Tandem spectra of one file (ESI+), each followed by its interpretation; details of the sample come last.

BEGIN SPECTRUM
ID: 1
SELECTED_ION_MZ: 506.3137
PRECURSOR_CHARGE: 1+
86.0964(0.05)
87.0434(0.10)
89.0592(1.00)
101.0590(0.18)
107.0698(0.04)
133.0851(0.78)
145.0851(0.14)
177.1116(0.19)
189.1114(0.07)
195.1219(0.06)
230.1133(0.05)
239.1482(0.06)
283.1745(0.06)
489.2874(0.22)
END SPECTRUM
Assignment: C21H48NO12+; most likely C21H44O12 as [M+NH4]+. No structure assigned. RT = 3.6 min.
Possible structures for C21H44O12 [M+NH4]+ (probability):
OCCOCCOCCOCCOCCOCC(O)COCCOCCOCCOCCO (in silico): 6%
OCCOCCOCCOCCOCCOCCOCC(O)COCCOCCOCCO (in silico): 6%
other: 88%
Fragment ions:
87.0434 C4H7O2+
89.0592 C4H9O2+
101.0590 C5H9O2+
107.0698 C4H11O3+
133.0851 C6H13O3+
145.0851 C7H13O3+
177.1116 C8H17O4+
189.1114 C9H17O4+
195.1219 C8H19O5+
239.1482 C10H23O6+
489.2874 C21H45O12+

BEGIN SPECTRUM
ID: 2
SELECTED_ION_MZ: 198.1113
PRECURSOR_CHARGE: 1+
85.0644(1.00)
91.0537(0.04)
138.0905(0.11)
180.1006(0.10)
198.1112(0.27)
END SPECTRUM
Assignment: Ion formula C10H16NO3+; adduct and structure open. RT = 3.6 min.
Fragment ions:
85.0644 C5H9O+
91.0537 C7H7+
138.0905 C8H12NO+
180.1006 C10H14NO2+
198.1112 C10H16NO3+ precursor

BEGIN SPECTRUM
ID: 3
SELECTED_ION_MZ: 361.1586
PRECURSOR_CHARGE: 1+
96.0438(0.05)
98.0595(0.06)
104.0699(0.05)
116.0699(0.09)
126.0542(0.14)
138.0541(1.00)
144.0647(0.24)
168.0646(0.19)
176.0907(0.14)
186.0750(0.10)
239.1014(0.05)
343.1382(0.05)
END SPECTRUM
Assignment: Tentative composition C15H25N2O8+. RT = 3.5 min.
Possible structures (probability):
COC(=O)C(C)NC(=O)C(C)OC1C(O)C2COC(O2)C1NC(C)=O as [M+H]+ (in silico): 9%
COC(=O)C(C)NC(=O)C(C)OC1C(O)C(CO)OC(O)C1NC(C)=O as [M+H-H2O]+ (in silico): 4%
other: 87%
Fragment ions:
96.0438 C5H6NO+
98.0595 C5H8NO+
104.0699 C4H10NO2+
116.0699 C5H10NO2+
126.0542 C6H8NO2+
138.0541 C7H8NO2+
144.0647 C6H10NO3+
168.0646 C8H10NO3+
176.0907 C7H14NO4+
186.0750 C8H12NO4+
239.1014 C11H15N2O4+

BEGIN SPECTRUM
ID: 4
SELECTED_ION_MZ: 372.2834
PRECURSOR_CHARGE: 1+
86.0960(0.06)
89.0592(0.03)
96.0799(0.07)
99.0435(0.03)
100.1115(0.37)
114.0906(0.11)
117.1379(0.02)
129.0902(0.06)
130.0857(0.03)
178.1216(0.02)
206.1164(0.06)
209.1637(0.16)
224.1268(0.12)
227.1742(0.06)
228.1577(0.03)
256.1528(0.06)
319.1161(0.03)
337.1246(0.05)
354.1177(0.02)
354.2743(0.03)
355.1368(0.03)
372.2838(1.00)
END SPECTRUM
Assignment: C19H38N3O4+; most likely C19H37N3O4 as [M+H]+. No structure assigned. Class: Fatty Acyls. RT = 3.5 min.
Fragment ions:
86.0960 C5H12N+
96.0799 C6H10N+
99.0435 C5H7O2+
100.1115 C6H14N+
114.0906 C6H12NO+
117.1379 C6H17N2+
129.0902 C7H13O2+
130.0857 C6H12NO2+
178.1216 C11H16NO+
209.1637 C12H21N2O+
227.1742 C12H23N2O2+
228.1577 C12H22NO3+
256.1528 C13H22NO4+
372.2838 C19H38N3O4+ precursor

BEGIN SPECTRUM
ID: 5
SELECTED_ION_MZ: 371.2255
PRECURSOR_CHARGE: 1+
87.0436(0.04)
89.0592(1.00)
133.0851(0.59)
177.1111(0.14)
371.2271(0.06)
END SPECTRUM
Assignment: C16H34O9, seen as [M+H]+; assigned to Octaethylene glycol, OCCOCCOCCOCCOCCOCCOCCOCCO. Class: Organooxygen compounds. RT = 3.4 min.
Possible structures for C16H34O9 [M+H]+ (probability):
Octaethylene glycol, OCCOCCOCCOCCOCCOCCOCCOCCO: 92%
other: 8%
Fragment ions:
87.0436 C4H7O2+
89.0592 C4H9O2+ (*CCOCCO)
133.0851 C6H13O3+ (*CCOCCOCCO)
177.1111 C8H17O4+ (*CCOCCOCCOCCO)
371.2271 C16H35O9+ precursor

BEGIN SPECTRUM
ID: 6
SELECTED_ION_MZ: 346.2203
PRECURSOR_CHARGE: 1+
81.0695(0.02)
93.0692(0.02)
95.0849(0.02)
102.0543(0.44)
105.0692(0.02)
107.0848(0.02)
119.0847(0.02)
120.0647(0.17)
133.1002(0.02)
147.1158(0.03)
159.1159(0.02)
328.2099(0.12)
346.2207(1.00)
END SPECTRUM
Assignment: C17H32NO6+; most likely C17H31NO6 as [M+H]+. No structure assigned. RT = 3.7 min.
Fragment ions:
81.0695 C6H9+
93.0692 C7H9+
95.0849 C7H11+
102.0543 C4H8NO2+
105.0692 C8H9+
107.0848 C8H11+
119.0847 C9H11+
120.0647 C4H10NO3+
133.1002 C10H13+
147.1158 C11H15+
159.1159 C12H15+
328.2099 C17H30NO5+
346.2207 C17H32NO6+ precursor

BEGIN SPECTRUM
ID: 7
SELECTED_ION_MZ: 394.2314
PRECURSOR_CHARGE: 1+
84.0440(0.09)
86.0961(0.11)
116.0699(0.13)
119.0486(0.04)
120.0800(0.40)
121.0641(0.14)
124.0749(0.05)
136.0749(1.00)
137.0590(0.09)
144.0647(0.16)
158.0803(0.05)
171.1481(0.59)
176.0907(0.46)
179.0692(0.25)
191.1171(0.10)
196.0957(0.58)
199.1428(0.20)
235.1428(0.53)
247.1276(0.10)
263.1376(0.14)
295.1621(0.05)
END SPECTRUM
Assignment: C20H32N3O5+; most likely C20H31N3O5 as [M+H]+. No structure assigned. RT = 3.6 min.
Fragment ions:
84.0440 C4H6NO+
86.0961 C5H12N+
116.0699 C5H10NO2+
119.0486 C8H7O+
120.0800 C8H10N+
121.0641 C8H9O+
124.0749 C7H10NO+
136.0749 C8H10NO+
137.0590 C8H9O2+
144.0647 C6H10NO3+
158.0803 C7H12NO3+
171.1481 C9H19N2O+
176.0907 C7H14NO4+
179.0692 C10H11O3+
191.1171 C11H15N2O+
196.0957 C10H14NO3+
199.1428 C10H19N2O2+
235.1428 C13H19N2O2+
247.1276 C10H19N2O5+
263.1376 C14H19N2O3+

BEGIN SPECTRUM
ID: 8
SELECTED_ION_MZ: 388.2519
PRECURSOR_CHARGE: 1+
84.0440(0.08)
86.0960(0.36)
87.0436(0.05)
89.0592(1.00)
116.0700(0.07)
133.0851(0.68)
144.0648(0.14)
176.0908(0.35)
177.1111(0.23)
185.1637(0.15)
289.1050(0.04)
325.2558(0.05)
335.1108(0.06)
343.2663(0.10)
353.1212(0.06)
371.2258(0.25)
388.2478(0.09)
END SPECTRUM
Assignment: Ion formula C16H38NO9+; adduct and structure open. Class: Organooxygen compounds. RT = 3.5 min.
Fragment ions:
87.0436 C4H7O2+
89.0592 C4H9O2+
133.0851 C6H13O3+
176.0908 C7H14NO4+
177.1111 C8H17O4+
371.2258 C16H35O9+
388.2478 C16H38NO9+ precursor

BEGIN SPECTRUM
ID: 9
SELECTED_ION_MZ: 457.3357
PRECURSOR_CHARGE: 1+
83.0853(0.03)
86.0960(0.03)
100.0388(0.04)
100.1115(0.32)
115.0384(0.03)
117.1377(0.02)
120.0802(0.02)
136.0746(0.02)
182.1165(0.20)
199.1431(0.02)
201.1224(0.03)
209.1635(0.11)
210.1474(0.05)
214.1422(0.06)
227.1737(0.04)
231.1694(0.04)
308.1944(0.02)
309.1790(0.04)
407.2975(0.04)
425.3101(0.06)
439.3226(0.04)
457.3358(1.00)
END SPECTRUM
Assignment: C23H45N4O5+; most likely C23H44N4O5 as [M+H]+. No structure assigned. Class: Carboxylic acids and derivatives. RT = 3.4 min.
Possible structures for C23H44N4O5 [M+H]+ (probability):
COC(=O)CCC(=O)NCCCCCCNC(=O)CCCCC(=O)NCCCCCCN (in silico): 16%
other: 84%
Fragment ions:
83.0853 C6H11+
86.0960 C5H12N+
100.0388 C4H6NO2+
100.1115 C6H14N+
115.0384 C5H7O3+
117.1377 C6H17N2+
120.0802 C8H10N+
136.0746 C8H10NO+
182.1165 C10H16NO2+
199.1431 C10H19N2O2+
201.1224 C9H17N2O3+
209.1635 C12H21N2O+
210.1474 C12H20NO2+
214.1422 C11H20NO3+
227.1737 C12H23N2O2+
231.1694 C11H23N2O3+
425.3101 C22H41N4O4+
457.3358 C23H45N4O5+ precursor

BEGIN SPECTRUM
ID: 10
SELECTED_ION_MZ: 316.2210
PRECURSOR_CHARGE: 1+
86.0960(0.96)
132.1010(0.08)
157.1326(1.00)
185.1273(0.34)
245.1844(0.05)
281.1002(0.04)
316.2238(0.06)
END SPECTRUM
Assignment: C15H30N3O4+; most likely C15H29N3O4 as [M+H]+. No structure assigned. RT = 3.5 min.
Possible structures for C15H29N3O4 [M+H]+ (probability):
Ala-Ile-Ile, CCC(C)C(NC(=O)C(NC(=O)C(C)N)C(C)CC)C(=O)O: 8%
Ala-Ile-Leu, CCC(C)C(NC(=O)C(C)N)C(=O)NC(CC(C)C)C(=O)O: 6%
Ala-Leu-Ile, CCC(C)C(NC(=O)C(CC(C)C)NC(=O)C(C)N)C(=O)O: 5%
Ala-Leu-Leu, CC(C)CC(NC(=O)C(CC(C)C)NC(=O)C(C)N)C(=O)O: 3%
other: 78%
Fragment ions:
86.0960 C5H12N+
132.1010 C6H14NO2+
157.1326 C8H17N2O+
185.1273 C9H17N2O2+
245.1844 C12H25N2O3+
316.2238 C15H30N3O4+ precursor

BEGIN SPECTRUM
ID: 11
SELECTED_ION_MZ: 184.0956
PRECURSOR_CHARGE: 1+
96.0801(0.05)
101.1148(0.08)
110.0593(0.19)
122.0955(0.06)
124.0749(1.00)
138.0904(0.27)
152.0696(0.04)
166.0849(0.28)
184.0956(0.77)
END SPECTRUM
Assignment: Ion formula C9H14NO3+; adduct and structure open. RT = 3.7 min.
Fragment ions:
96.0801 C6H10N+
110.0593 C6H8NO+
122.0955 C8H12N+
124.0749 C7H10NO+
138.0904 C8H12NO+
152.0696 C8H10NO2+
166.0849 C9H12NO2+
184.0956 C9H14NO3+ precursor

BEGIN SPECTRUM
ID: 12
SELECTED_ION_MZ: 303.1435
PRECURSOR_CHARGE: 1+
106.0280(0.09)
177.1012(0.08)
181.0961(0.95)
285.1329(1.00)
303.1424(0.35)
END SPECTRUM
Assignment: Best formula C15H18N4O3 as [M+H]+; not identified further. RT = 3.4 min.
Fragment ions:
106.0280 C6H4NO+
177.1012 C10H13N2O+
181.0961 C9H13N2O2+
285.1329 C15H17N4O2+
303.1424 C15H19N4O3+ precursor

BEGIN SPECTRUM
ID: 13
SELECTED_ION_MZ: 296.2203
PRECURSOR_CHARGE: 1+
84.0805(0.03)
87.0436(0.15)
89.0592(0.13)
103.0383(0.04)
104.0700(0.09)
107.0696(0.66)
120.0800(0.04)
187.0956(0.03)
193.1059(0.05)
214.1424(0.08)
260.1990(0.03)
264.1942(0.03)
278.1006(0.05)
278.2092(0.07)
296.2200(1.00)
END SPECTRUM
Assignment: C17H30NO3+; most likely C17H29NO3 as [M+H]+. No structure assigned. RT = 3.6 min.
Fragment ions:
84.0805 C5H10N+
87.0436 C4H7O2+
103.0383 C4H7O3+
104.0700 C4H10NO2+
107.0696 C4H11O3+
120.0800 C8H10N+
214.1424 C11H20NO3+
260.1990 C17H26NO+
264.1942 C16H26NO2+
278.2092 C17H28NO2+
296.2200 C17H30NO3+ precursor

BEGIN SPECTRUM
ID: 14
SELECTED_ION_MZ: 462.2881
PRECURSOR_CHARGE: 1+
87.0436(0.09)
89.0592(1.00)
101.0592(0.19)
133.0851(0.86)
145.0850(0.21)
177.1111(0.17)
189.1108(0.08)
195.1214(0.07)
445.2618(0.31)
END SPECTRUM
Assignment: C19H44NO11+; most likely C19H40O11 as [M+NH4]+. No structure assigned. RT = 3.4 min.
Fragment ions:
87.0436 C4H7O2+
89.0592 C4H9O2+
101.0592 C5H9O2+
133.0851 C6H13O3+
145.0850 C7H13O3+
177.1111 C8H17O4+
189.1108 C9H17O4+
195.1214 C8H19O5+
445.2618 C19H41O11+

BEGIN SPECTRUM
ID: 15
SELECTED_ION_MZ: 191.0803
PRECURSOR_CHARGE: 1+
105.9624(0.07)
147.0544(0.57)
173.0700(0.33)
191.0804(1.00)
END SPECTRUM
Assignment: Ion formula C10H11N2O2+; adduct and structure open. RT = 3.4 min.
Possible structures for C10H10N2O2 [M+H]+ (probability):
3-(2-Hydroxyethyl)quinazolin-4(3H)-one, O=c1c2ccccc2ncn1CCO: 10%
other: 90%
Fragment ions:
147.0544 C8H7N2O+
173.0700 C10H9N2O+
191.0804 C10H11N2O2+ precursor

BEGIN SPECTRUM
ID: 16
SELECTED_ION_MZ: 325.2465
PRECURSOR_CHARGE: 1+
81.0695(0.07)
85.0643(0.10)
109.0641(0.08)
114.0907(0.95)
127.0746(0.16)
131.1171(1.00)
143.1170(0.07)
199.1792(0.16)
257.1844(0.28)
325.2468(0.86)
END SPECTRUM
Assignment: C18H33N2O3+; most likely C18H32N2O3 as [M+H]+. No structure assigned. RT = 3.5 min.
Fragment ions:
81.0695 C6H9+
85.0643 C5H9O+
109.0641 C7H9O+
114.0907 C6H12NO+
127.0746 C7H11O2+
131.1171 C6H15N2O+
143.1170 C7H15N2O+
199.1792 C11H23N2O+
257.1844 C13H25N2O3+
325.2468 C18H33N2O3+ precursor

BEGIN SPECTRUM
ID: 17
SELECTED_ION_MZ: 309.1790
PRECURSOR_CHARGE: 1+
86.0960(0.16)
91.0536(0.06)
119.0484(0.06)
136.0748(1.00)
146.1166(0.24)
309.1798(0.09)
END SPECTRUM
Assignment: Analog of H-Tyr-Leu-OH (CC(C)CC(NC(=O)C(N)Cc1ccc(O)cc1)C(=O)O); mass difference +14.0157, +CH2. That gives C16H24N2O4 ([M+H]+). Probably one more CH2 (methylated form or homolog); the site is not known. Treat the relationship as a lead only. RT = 3.7 min.
Fragment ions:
86.0960 C5H12N+
91.0536 C7H7+
119.0484 C8H7O+
136.0748 C8H10NO+
146.1166 C7H16NO2+
309.1798 C16H25N2O4+ precursor

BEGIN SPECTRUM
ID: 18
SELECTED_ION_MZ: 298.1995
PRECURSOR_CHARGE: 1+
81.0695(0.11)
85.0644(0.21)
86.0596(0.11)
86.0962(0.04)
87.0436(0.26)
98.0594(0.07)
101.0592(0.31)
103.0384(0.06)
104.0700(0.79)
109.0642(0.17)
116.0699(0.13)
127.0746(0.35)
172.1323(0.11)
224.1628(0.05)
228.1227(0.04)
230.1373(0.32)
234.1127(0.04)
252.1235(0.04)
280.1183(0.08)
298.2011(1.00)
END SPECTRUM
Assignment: Ion formula C16H28NO4+; adduct and structure open. RT = 3.5 min.
Fragment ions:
81.0695 C6H9+
85.0644 C5H9O+
86.0596 C4H8NO+
86.0962 C5H12N+
87.0436 C4H7O2+
98.0594 C5H8NO+
101.0592 C5H9O2+
103.0384 C4H7O3+
104.0700 C4H10NO2+
109.0642 C7H9O+
116.0699 C5H10NO2+
127.0746 C7H11O2+
172.1323 C9H18NO2+
224.1628 C13H22NO2+
230.1373 C11H20NO4+
298.2011 C16H28NO4+ precursor

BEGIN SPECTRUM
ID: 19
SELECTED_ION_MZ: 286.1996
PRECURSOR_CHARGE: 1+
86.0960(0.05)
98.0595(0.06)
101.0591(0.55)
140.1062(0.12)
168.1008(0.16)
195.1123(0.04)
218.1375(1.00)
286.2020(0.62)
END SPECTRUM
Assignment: No confident match or formula. RT = 3.4 min

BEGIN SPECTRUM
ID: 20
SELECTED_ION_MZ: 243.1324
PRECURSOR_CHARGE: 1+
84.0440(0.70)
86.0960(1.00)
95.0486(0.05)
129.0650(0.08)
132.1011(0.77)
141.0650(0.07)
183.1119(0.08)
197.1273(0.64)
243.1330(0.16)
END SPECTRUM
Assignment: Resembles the [M+H]+ spectrum of Pyroglutamylvaline (CC(C)C(NC(=O)C1CCC(=O)N1)C(=O)O, m/z 229.1183); the precursor differs by +CH2. Likely C11H18N2O4, observed as [M+H]+. Probably one more CH2 (methylated form or homolog); the site is not known. The link is tentative. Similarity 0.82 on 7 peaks. RT = 3.5 min.
Fragment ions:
84.0440 C4H6NO+
86.0960 C5H12N+
129.0650 C5H9N2O2+
132.1011 C6H14NO2+
183.1119 C9H15N2O2+
197.1273 C10H17N2O2+
243.1330 C11H19N2O4+ precursor

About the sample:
Source given for the study: environmental samples
Acquired on: Q Exactive
Preparation in this study: Seawater DOM extracted by PPL solid-phase extraction; aerosol samples collected on filters; LC-MS/MS on Q Exactive; 10 uL injection for DOM.
Setting: BEAST 2018 mesocosm experiment
Material: seawater dissolved organic matter
Bloom: 3
Extract: PPL solid-phase extraction
Study: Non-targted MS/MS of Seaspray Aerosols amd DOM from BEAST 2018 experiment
